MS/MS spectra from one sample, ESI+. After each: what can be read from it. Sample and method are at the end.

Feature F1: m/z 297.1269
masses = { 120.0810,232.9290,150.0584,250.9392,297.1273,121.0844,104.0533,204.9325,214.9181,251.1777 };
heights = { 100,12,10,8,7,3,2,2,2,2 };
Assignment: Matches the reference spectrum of H-Phe-Met-OH. Formula C14H20N2O3S, ion [M+H]+, structure c1ccccc1CC(N)C(=O)NC(CCSC)C(=O)O. Belongs to Organic acids and derivatives > Carboxylic acids and derivatives. Retention time: 132 s.
Peaks:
- m/z 297.1273 C14H21N2O3S+ precursor
- m/z 150.0584 C5H12NO2S+ (*NC(CCSC)C(=O)O)
- m/z 120.0810 C8H10N+ phenylalanine immonium
- m/z 104.0533 C4H10NS+

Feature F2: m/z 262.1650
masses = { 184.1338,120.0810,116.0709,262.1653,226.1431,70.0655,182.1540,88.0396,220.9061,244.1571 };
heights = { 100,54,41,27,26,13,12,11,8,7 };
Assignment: Ion C12H24NO5+, likely [M+H]+ of C12H23NO5; structure open. Retention time: 133 s.
Peaks:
- m/z 262.1653 C12H24NO5+ precursor
- m/z 184.1338 C10H18NO2+ (loss of C2H6O3)
- m/z 182.1540 C11H20NO+ (loss of CH4O4)
- m/z 120.0810 C8H10N+
- m/z 116.0709 C5H10NO2+
- m/z 88.0396 C3H6NO2+
- m/z 70.0655 C4H8N+

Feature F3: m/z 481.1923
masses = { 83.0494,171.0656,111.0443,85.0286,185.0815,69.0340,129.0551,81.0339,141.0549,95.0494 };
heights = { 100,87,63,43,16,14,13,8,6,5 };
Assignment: Level 4: C20H33O13+. Retention time: 134 s.
Peaks:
- m/z 185.0815 C9H13O4+
- m/z 171.0656 C8H11O4+
- m/z 141.0549 C7H9O3+
- m/z 129.0551 C6H9O3+
- m/z 111.0443 C6H7O2+
- m/z 95.0494 C6H7O+
- m/z 85.0286 C4H5O2+
- m/z 83.0494 C5H7O+
- m/z 81.0339 C5H5O+
- m/z 69.0340 C4H5O+

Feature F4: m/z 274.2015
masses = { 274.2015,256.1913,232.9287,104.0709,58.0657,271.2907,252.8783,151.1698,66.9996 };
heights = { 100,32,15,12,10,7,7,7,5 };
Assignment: The ion is C14H28NO4+. Retention time: 171 s.
Peaks:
- m/z 274.2015 C14H28NO4+ precursor
- m/z 256.1913 C14H26NO3+ (loss of H2O)
- m/z 104.0709 C4H10NO2+
- m/z 58.0657 C3H8N+

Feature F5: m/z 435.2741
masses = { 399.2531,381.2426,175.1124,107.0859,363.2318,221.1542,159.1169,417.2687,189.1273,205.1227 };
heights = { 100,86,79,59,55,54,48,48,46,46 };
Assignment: The ion is C25H39O6+. Retention time: 228 s.
Peaks:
- m/z 399.2531 C25H35O4+ (loss of 2 H2O)
- m/z 381.2426 C25H33O3+ (loss of 3 H2O)
- m/z 363.2318 C25H31O2+ (loss of H8O4)
- m/z 221.1542 C14H21O2+
- m/z 205.1227 C13H17O2+
- m/z 189.1273 C13H17O+
- m/z 175.1124 C12H15O+
- m/z 159.1169 C12H15+
- m/z 107.0859 C8H11+

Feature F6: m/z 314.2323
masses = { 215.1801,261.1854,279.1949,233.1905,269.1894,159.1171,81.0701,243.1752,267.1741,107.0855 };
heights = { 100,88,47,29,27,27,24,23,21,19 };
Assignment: The ion is C17H32NO4+. Retention time: 228 s.
Peaks:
- m/z 279.1949 C17H27O3+ (loss of H2O + NH3)
- m/z 261.1854 C17H25O2+ (loss of 2 H2O + NH3)
- m/z 243.1752 C17H23O+ (loss of H9NO3)
- m/z 233.1905 C16H25O+ (loss of CH7NO3)
- m/z 215.1801 C16H23+ (loss of CH9NO4)
- m/z 159.1171 C12H15+
- m/z 107.0855 C8H11+
- m/z 81.0701 C6H9+

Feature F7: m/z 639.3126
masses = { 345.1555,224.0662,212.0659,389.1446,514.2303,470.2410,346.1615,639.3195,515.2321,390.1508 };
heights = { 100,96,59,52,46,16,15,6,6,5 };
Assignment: Not annotated. Retention time: 233 s.

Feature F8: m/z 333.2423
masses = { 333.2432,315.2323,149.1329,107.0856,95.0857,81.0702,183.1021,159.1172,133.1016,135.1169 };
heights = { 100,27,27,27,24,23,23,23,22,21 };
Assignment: Level 3: related to the [M+H-H2O]+ ion of ChenoDeoxyCholic acid, CC(CCC(=O)O)C1CCC2C3C(O)CC4CC(O)CCC4(C)C3CCC12C, with -C3H6 (-42.0470 Da). 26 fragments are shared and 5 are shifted. That gives C21H33O3+. The scaffold is a hypothesis. Retention time: 255 s.
Peaks:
- m/z 333.2432 C21H33O3+ precursor
- m/z 315.2323 C21H31O2+ (loss of H2O)
- m/z 159.1172 C12H15+
- m/z 149.1329 C11H17+
- m/z 135.1169 C10H15+
- m/z 133.1016 C10H13+
- m/z 107.0856 C8H11+
- m/z 95.0857 C7H11+
- m/z 81.0702 C6H9+

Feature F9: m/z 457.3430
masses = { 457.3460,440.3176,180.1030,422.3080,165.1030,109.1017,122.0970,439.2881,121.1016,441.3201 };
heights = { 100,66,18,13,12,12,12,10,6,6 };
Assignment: The ion is C28H45N2O3+. Retention time: 262 s.
Peaks:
- m/z 457.3460 C28H45N2O3+ precursor
- m/z 440.3176 C28H42NO3+ (loss of NH3)
- m/z 422.3080 C28H40NO2+ (loss of H2O + NH3)
- m/z 180.1030 C10H14NO2+
- m/z 165.1030 C9H13N2O+
- m/z 122.0970 C8H12N+
- m/z 121.1016 C9H13+
- m/z 109.1017 C8H13+

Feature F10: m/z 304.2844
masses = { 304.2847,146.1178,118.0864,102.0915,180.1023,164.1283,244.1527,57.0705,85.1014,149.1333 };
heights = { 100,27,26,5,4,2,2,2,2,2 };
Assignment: Ion C17H38NO3+, likely [M+H]+ of C17H37NO3; structure open. Retention time: 275 s.
Peaks:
- m/z 304.2847 C17H38NO3+ precursor
- m/z 164.1283 C7H18NO3+
- m/z 149.1333 C11H17+
- m/z 146.1178 C7H16NO2+
- m/z 118.0864 C5H12NO2+
- m/z 102.0915 C5H12NO+
- m/z 85.1014 C6H13+
- m/z 57.0705 C4H9+
Structure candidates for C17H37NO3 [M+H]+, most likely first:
- 2-[3-decoxypropyl(2-hydroxyethyl)amino]ethanol, CCCCCCCCCCOCCCN(CCO)CCO 35%
- 2-[2-hydroxyethyl-[3-(8-methylnonoxy)propyl]amino]ethanol, CC(C)CCCCCCCOCCCN(CCO)CCO 9%
- other 56%

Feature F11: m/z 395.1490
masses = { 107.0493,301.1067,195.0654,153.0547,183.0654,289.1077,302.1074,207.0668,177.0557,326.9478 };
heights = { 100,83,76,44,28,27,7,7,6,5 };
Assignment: The ion is C23H23O6+. Likely class: Diarylheptanoids. Retention time: 338 s.
Peaks:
- m/z 301.1067 C17H17O5+ (loss of C6H6O)
- m/z 289.1077 C16H17O5+
- m/z 195.0654 C10H11O4+
- m/z 183.0654 C9H11O4+
- m/z 177.0557 C10H9O3+
- m/z 153.0547 C8H9O3+
- m/z 107.0493 C7H7O+

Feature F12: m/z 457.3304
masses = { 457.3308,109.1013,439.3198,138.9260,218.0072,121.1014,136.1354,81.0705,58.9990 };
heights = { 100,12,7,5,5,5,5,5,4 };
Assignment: The ion is C29H45O4+. Retention time: 355 s.
Peaks:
- m/z 457.3308 C29H45O4+ precursor
- m/z 439.3198 C29H43O3+ (loss of H2O)
- m/z 121.1014 C9H13+
- m/z 109.1013 C8H13+
- m/z 81.0705 C6H9+
Structure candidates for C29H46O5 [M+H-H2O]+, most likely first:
- 16-Desacetylfusidic acid, CC(C)=CCCC(C(=O)O)=C1C(O)CC2(C)C1CC(O)C1C3(C)CCC(O)C(C)C3CCC12C 11%
- other 89%

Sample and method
Organism or sample type: Rattus norvegicus
Mass spectrometer: Q Exactive
Preparation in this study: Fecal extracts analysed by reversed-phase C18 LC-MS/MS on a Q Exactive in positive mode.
Setting: normal light-dark cycle
Treatment: prebiotic diet
Material: feces
Dataset: ONR Primary - Rat - fecal
